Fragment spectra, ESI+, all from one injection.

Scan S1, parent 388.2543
89.0602 100 C4H9O2+
133.0861 50 C6H13O3+
162.0550 58 C9H8NO2+
165.0547 11 C9H9O3+
177.1124 9 C8H17O4+
191.0340 12
209.0447 9
311.0790 6
334.0714 5
352.0818 4
-> Ion formula C16H38NO9+; adduct and structure open. Likely class: Organooxygen compounds. Elutes at 567 s.

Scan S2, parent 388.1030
89.0602 100 C4H9O2+
133.0860 66
162.0550 56 C9H8NO2+
165.0547 11 C9H9O3+
177.1123 16
191.0340 11 C10H7O4+ (C9H11NO4 lost)
209.0447 9 C10H9O5+ (C9H9NO3 lost)
311.0792 6 C14H15O8+ (C5H3N lost)
334.0713 4 C19H12NO5+ (3 H2O lost)
352.0819 8 C19H14NO6+ (2 H2O lost)
-> Ion formula probably C19H18NO8+. Elutes at 567 s.

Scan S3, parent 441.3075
70.0660 100 C4H8N+
72.0816 25 C4H10N+
86.0971 73 C5H12N+
116.0711 24 C5H10NO2+
120.0813 26 C8H10N+
169.1340 38 C9H17N2O+
183.1497 33 C10H19N2O+
185.1654 25 C10H21N2O+
197.1291 35 C10H17N2O2+
211.1448 26 C11H19N2O2+
-> Likely formula C22H40N4O5 ([M+H]+, ion C22H41N4O5+). Elutes at 568 s.

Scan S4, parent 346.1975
72.0815 14 C4H10N+
86.0970 69 C5H12N+
118.0866 6 C5H12NO2+
155.1180 7 C8H15N2O+ (C7H13NO5 lost)
184.0972 6 C9H14NO3+ (C6H14N2O3 lost)
187.1082 9 C8H15N2O3+ (C7H13NO3 lost)
187.1444 9 C9H19N2O2+ (C6H9NO4 lost)
201.1236 100 C9H17N2O3+ (C6H11NO3 lost)
229.1185 5 C10H17N2O4+ (C5H11NO2 lost)
-> Likely formula C15H27N3O6 ([M+H]+, ion C15H28N3O6+). Elutes at 569 s.
Ranked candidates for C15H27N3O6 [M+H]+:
Leu-Asp-Val, CC(C)CC(N)C(=O)NC(CC(=O)O)C(=O)NC(C(=O)O)C(C)C, p=0.14
Asp-Leu-Val, CC(C)CC(NC(=O)C(N)CC(=O)O)C(=O)NC(C(=O)O)C(C)C, p=0.13
Asp-Ile-Val, CCC(C)C(NC(=O)C(N)CC(=O)O)C(=O)NC(C(=O)O)C(C)C, p=0.08
Ile-Asp-Val, CCC(C)C(N)C(=O)NC(CC(=O)O)C(=O)NC(C(=O)O)C(C)C, p=0.05
something else, p=0.60

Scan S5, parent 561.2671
70.0660 23 C4H8N+
72.0816 22 C4H10N+
86.0971 100 C5H12N+
102.0556 31 C4H8NO2+
130.0656 22 C9H8N+
200.1400 67 C9H18N3O2+
201.1240 49 C9H17N2O3+
211.1083 28 C10H15N2O3+
228.1348 29 C10H18N3O3+
316.1300 23 C16H18N3O4+
-> Likely formula C26H36N6O8 ([M+H]+, ion C26H37N6O8+). Likely class: Polypeptides. Elutes at 571 s.

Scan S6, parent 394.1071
70.0659 12 C4H8N+
72.0816 16 C4H10N+
84.0451 28 C4H6NO+
86.0971 52 C5H12N+
102.0555 11 C4H8NO2+
120.0812 24 C8H10N+
200.1398 11
265.0646 50 C12H13N2O3S+ (C5H7NO3 lost)
376.0970 14 C17H18N3O5S+ (H2O lost)
394.1074 100 precursor
-> Ion formula probably C17H20N3O6S+. Elutes at 571 s.

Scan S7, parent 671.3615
70.0658 32 C4H8N+
72.0815 4 C4H10N+
86.0970 48 C5H12N+
215.1391 77 C10H19N2O3+
217.0820 15 C8H13N2O5+
245.0768 100
330.1664 6 C14H24N3O6+
358.1611 18
-> Ion formula C30H51N6O11+; adduct and structure open. Likely class: Polypeptides. Elutes at 572 s.

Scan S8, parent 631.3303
72.0816 38 C4H10N+
86.0971 100 C5H12N+
159.0768 25 C6H11N2O3+
187.0717 95 C7H11N2O4+
201.0874 59 C8H13N2O4+
201.1237 21 C9H17N2O3+
215.1394 19 C10H19N2O3+
229.1185 19 C10H17N2O4+
258.1089 66 C10H16N3O5+
387.1512 18 C15H23N4O8+
-> Likely formula C27H46N6O11 ([M+H]+, ion C27H47N6O11+). Elutes at 572 s.

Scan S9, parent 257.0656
121.0652 19 C8H9O+ (C3H4O6 lost)
123.0445 11 C7H7O2+ (C4H6O5 lost)
149.0600 100 C9H9O2+ (C2H4O5 lost)
165.0550 5 C9H9O3+ (C2H4O4 lost)
193.0500 7 C10H9O4+ (CH2O2 + H2O lost)
211.0606 4 C10H11O5+ (CH2O2 lost)
-> Likely formula C11H12O7 ([M+H]+, ion C11H13O7+). Elutes at 572 s.

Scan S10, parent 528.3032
70.0659 64 C4H8N+
86.0971 15 C5H12N+
141.1025 4 C7H13N2O+
169.0974 5 C8H13N2O2+
183.1496 6 C10H19N2O+
201.1237 35 C9H17N2O3+
229.1203 23 C10H17N2O4+
229.1547 100
-> Ion formula C24H42N5O8+; adduct and structure open. Likely class: Polypeptides. Elutes at 574 s.

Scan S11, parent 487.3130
70.0659 8 C4H8N+
86.0970 100 C5H12N+
132.1021 11 C6H14NO2+
197.1288 16 C10H17N2O2+
199.1808 33 C11H23N2O+
201.1237 6 C9H17N2O3+
215.1393 10 C10H19N2O3+
227.1756 16 C12H23N2O2+
243.1339 41 C11H19N2O4+
245.1862 22 C12H25N2O3+
-> Likely formula C23H42N4O7 ([M+H]+, ion C23H43N4O7+). Elutes at 574 s.

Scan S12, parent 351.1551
70.0659 5 C4H8N+
86.0971 5 C5H12N+
98.0606 38 C5H8NO+
114.0918 14 C6H12NO+
120.0812 25 C8H10N+
140.0708 48 C7H10NO2+
158.0814 100 C7H12NO3+ (C10H11NO3 lost)
166.0865 46 C9H12NO2+ (C8H11NO4 lost)
245.1290 5 C14H17N2O2+ (C3H6O4 lost)
291.1346 10 C15H19N2O4+ (C2H4O2 lost)
-> Likely formula C17H22N2O6 ([M+H]+, ion C17H23N2O6+). Likely class: Carboxylic acids and derivatives. Elutes at 575 s.
Ranked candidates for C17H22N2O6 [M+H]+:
CC(=O)C(C)NC(CC(=O)O)C(=O)NC(Cc1ccccc1)C(=O)O (in silico), p=0.13
something else, p=0.87

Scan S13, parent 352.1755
120.0812 11 C8H10N+
158.0815 15 C7H12NO3+ (C11H14O3 lost)
159.0938 10
166.0866 9 C9H12NO2+ (C9H14O4 lost)
173.0600 34 C11H9O2+ (C7H17NO4 lost)
253.1228 9 C17H17O2+ (CH9NO4 lost)
288.1614 11 C17H22NO3+ (CH2O2 + H2O lost)
289.1440 10 C17H21O4+ (CH5NO2 lost)
306.1705 75 C17H24NO4+ (CH2O2 lost)
352.1761 100 precursor
-> Likely formula C18H25NO6 ([M+H]+, ion C18H26NO6+). Elutes at 576 s.
Ranked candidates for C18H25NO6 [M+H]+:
O=C(O)CCCCCCCC1NC(C(=O)O)Cc2cc(O)c(O)cc21 (in silico), p=0.15
something else, p=0.85

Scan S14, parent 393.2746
70.0660 13 C4H8N+
72.0816 12 C4H10N+
86.0971 31 C5H12N+
88.0763 9 C4H10NO+
120.0812 37 C8H10N+
175.0873 10 C10H11N2O+
199.1447 21 C10H19N2O2+ (C12H18O2 lost)
200.1492 13
235.1080 100 C12H15N2O3+ (C10H22O lost)
340.2278 9 C22H30NO2+ (2 H2O + NH3 lost)
-> Ion formula probably C22H37N2O4+. Another ion of the same compound would help confirm this. Elutes at 576 s.

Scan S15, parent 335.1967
70.0660 5 C4H8N+
84.0815 5 C5H10N+
86.0971 7 C5H12N+
142.1229 100 C8H16NO+ (C10H11NO3 lost)
176.1072 7 C11H14NO+ (C7H13NO3 lost)
190.1231 17
247.0718 5
-> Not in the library, but it fragments like H-Leu-Phe-OH (CC(C)CC(N)C(=O)NC(Cc1ccccc1)C(=O)O) offset by +56.0262 = +C3H4O. Likely C18H26N2O4, observed as [M+H]+. The scaffold is a hypothesis. Elutes at 579 s.

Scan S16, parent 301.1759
70.0660 87 C4H8N+
84.0816 6 C5H10N+
86.0972 8 C5H12N+
128.0711 6 C6H10NO2+ (C8H15NO3 lost)
142.1231 5 C8H16NO+ (C6H9NO4 lost)
143.1183 8 C7H15N2O+ (C7H10O4 lost)
156.1022 100 C8H14NO2+ (C6H11NO3 lost)
184.0974 31 C9H14NO3+ (C5H11NO2 lost)
215.1396 5 C10H19N2O3+ (C4H6O2 lost)
-> Likely formula C14H24N2O5 ([M+H]+, ion C14H25N2O5+). Likely class: Carboxylic acids and derivatives. Elutes at 580 s.
Ranked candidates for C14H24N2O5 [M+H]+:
CC(O)CC(=O)N1CCCC1C(=O)NC(C(=O)O)C(C)C (in silico), p=0.13
something else, p=0.87

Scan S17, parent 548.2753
56.0504 12 C3H6N+
70.0660 8 C4H8N+
86.0971 42 C5H12N+
104.0534 90 C4H10NS+
189.1239 12 C8H17N2O3+
201.1237 100 C9H17N2O3+
217.1373 31 C10H21N2OS+
229.1185 96 C10H17N2O4+
245.1321 11 C11H21N2O2S+
315.1380 7 C14H23N2O4S+
-> Likely formula C23H41N5O8S ([M+H]+, ion C23H42N5O8S+). Elutes at 582 s.

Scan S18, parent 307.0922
130.0654 51 C9H8N+ (C5H7NO6 lost)
146.0603 8 C9H8NO+ (C5H7NO5 lost)
157.0763 100 C10H9N2+ (C4H6O6 lost)
158.0603 90 C10H8NO+ (C4H7NO5 lost)
175.0870 73 C10H11N2O+ (C4H4O5 lost)
201.0665 10 C11H9N2O2+ (C3H6O4 lost)
203.0821 8 C11H11N2O2+ (C3H4O4 lost)
221.0918 6
243.0770 20 C13H11N2O3+ (CH2O2 + H2O lost)
261.0876 22 C13H13N2O4+ (CH2O2 lost)
-> Likely formula C14H14N2O6 ([M+H]+, ion C14H15N2O6+). Elutes at 583 s.

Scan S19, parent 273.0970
57.0345 9 C3H5O+
95.0498 13 C6H7O+ (C6H10O6 lost)
123.0445 30 C7H7O2+ (C5H10O5 lost)
128.0710 6
140.0471 100 C7H8O3+•
155.0705 100 C8H11O3+ (C4H6O4 lost)
181.0500 21 C9H9O4+ (C3H8O3 lost)
184.0371 71 C8H8O5+•
199.0606 66 C9H11O5+ (C3H6O2 lost)
213.0665 6
-> Likely formula C12H16O7 ([M+H]+, ion C12H17O7+). Likely class: Benzene and substituted derivatives. Elutes at 583 s.
Ranked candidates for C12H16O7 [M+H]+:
COc1cc(C(=O)O)cc(OC)c1OCC(O)CO (in silico), p=0.13
2,3-dihydroxypropyl 4-hydroxy-3,5-dimethoxybenzoate, COc1cc(C(=O)OCC(O)CO)cc(OC)c1O, p=0.10
COc1cc(C(=O)OC(CO)CO)cc(OC)c1O, p=0.10
COc1cc(C(=O)O)cc(OC)c1OC(CO)CO (in silico), p=0.03
something else, p=0.64

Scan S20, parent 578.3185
86.0970 68 C5H12N+
120.0811 100 C8H10N+
132.1022 13 C6H14NO2+
143.1181 42 C7H15N2O+
171.1131 21 C8H15N2O2+
186.0917 8 C12H12NO+
187.0718 9 C7H11N2O4+
249.1237 57 C13H17N2O3+
277.1187 65 C14H17N2O4+
334.1402 70 C16H20N3O5+
-> Likely formula C28H43N5O8 ([M+H]+, ion C28H44N5O8+). Likely class: Polypeptides. Elutes at 586 s.

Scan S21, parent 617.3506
70.0660 10 C4H8N+
72.0816 100 C4H10N+
86.0971 57 C5H12N+
125.0714 5 C6H9N2O+
173.0561 13 C6H9N2O4+
187.1446 17 C9H19N2O2+
215.1395 23 C10H19N2O3+
233.1499 15 C10H21N2O4+
244.1296 26 C10H18N3O4+
272.1247 48 C11H18N3O5+
-> Ion formula C27H49N6O10+; adduct and structure open. Elutes at 586 s.

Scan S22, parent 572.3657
70.0660 11 C4H8N+
72.0816 12 C4H10N+
86.0971 100 C5H12N+
116.0710 5 C5H10NO2+
120.0812 9 C8H10N+
185.1653 36 C10H21N2O+
201.1238 36 C9H17N2O3+
213.1601 18 C11H21N2O2+
229.1186 12 C10H17N2O4+
328.1872 29 C15H26N3O5+
-> Likely formula C27H49N5O8 ([M+H]+, ion C27H50N5O8+). Elutes at 586 s.

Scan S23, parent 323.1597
60.0566 8
84.0815 5 C5H10N+
86.0971 18 C5H12N+
120.0812 6 C8H10N+
127.0869 5 C6H11N2O+ (C10H12O4 lost)
132.1022 5 C6H14NO2+ (C10H9NO3 lost)
137.0461 10
146.0603 15 C9H8NO+ (C7H15NO4 lost)
192.0658 100 C10H10NO3+ (C6H13NO2 lost)
210.0765 17 C10H12NO4+ (C6H11NO lost)
-> Likely formula C16H22N2O5 ([M+H]+, ion C16H23N2O5+). Likely class: Carboxylic acids and derivatives. Elutes at 587 s.

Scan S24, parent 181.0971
119.0496 2 C8H7O+ (CH6N2O lost)
121.1015 2
122.0841 1 C7H10N2+•
135.0808 3
135.0919 11 C8H11N2+ (CH2O2 lost)
136.0999 3 C8H12N2+•
137.0600 8 C8H9O2+ (CH4N2 lost)
151.0757 2
163.0869 11 C9H11N2O+ (H2O lost)
181.0975 100 precursor
-> Ion formula C9H13N2O2+; adduct and structure open. Elutes at 588 s.

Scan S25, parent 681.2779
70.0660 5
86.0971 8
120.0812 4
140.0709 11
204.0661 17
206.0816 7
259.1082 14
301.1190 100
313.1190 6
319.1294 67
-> Not annotated. Elutes at 588 s.

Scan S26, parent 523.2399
86.0971 38 C5H12N+
102.0555 12 C4H8NO2+
120.0811 23 C8H10N+
136.0759 12 C8H10NO+
166.0865 24 C9H12NO2+
201.1237 100 C9H17N2O3+
229.1185 17 C10H17N2O4+
231.1132 19 C13H15N2O2+
235.1080 13 C12H15N2O3+
277.1188 21 C14H17N2O4+
-> Ion formula C24H35N4O9+; adduct and structure open. Likely class: Polypeptides. Elutes at 590 s.

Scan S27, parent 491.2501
70.0659 100 C4H8N+
86.0971 16 C5H12N+
104.0534 6
201.1238 25 C9H17N2O3+
263.1393 64 C14H19N2O3+
-> Ion formula C24H35N4O7+; adduct and structure open. Elutes at 591 s.

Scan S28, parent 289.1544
86.0971 6
132.0811 26 C9H10N+ (C7H11NO3 lost)
140.0709 5 C7H10NO2+ (C9H11NO lost)
144.0811 7 C10H10N+ (C6H11NO3 lost)
146.0603 40 C9H8NO+ (C7H13NO2 lost)
150.0917 11
158.0821 14 C7H12NO3+ (C9H9N lost)
188.0709 100 C11H10NO2+ (C5H11NO lost)
243.1499 14 C15H19N2O+ (CH2O2 lost)
289.1552 6 precursor
-> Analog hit: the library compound | CC(O)CNC(Cc1c[nH]c2ccccc12)C(=O)O | [M+H]+ | delta +26.0157 | +C2H2. Likely C16H20N2O3, observed as [M+H]+. Likely change: C2H2 more (two carbons and a double bond). The formula is firmer than the structure. Elutes at 594 s.

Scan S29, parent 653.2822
70.0660 8 C4H8N+
164.0709 25 C9H10NO2+
166.0865 13 C9H12NO2+
287.1398 10 C16H19N2O3+
311.1397 100
312.1471 26 C15H22NO6+
313.1549 9
337.1189 32
338.1266 12
452.2192 92
-> Ion C36H40F3N2O6+; neutral C36H39F3N2O6, RDBE 17; structure open. Elutes at 595 s.

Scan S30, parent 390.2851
86.0606 14 C4H8NO+
104.0710 100 C4H10NO2+
156.1385 4 C9H18NO+
174.1490 12 C9H20NO2+
204.1597 7 C10H22NO3+ (C10H18O3 lost)
-> Ion formula probably C20H40NO6+. Another ion of the same compound would help confirm this. Elutes at 595 s.

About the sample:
Sample origin: Mus musculus
Mass spectrometer: Q-Exactive
Study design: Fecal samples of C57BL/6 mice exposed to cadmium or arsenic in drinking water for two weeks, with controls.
Material: feces
Strain: C57BL/6
Medium: drinking water
Method: nanoLC Q-Exactive positive DDA
Time: 2 weeks exposure
Dataset: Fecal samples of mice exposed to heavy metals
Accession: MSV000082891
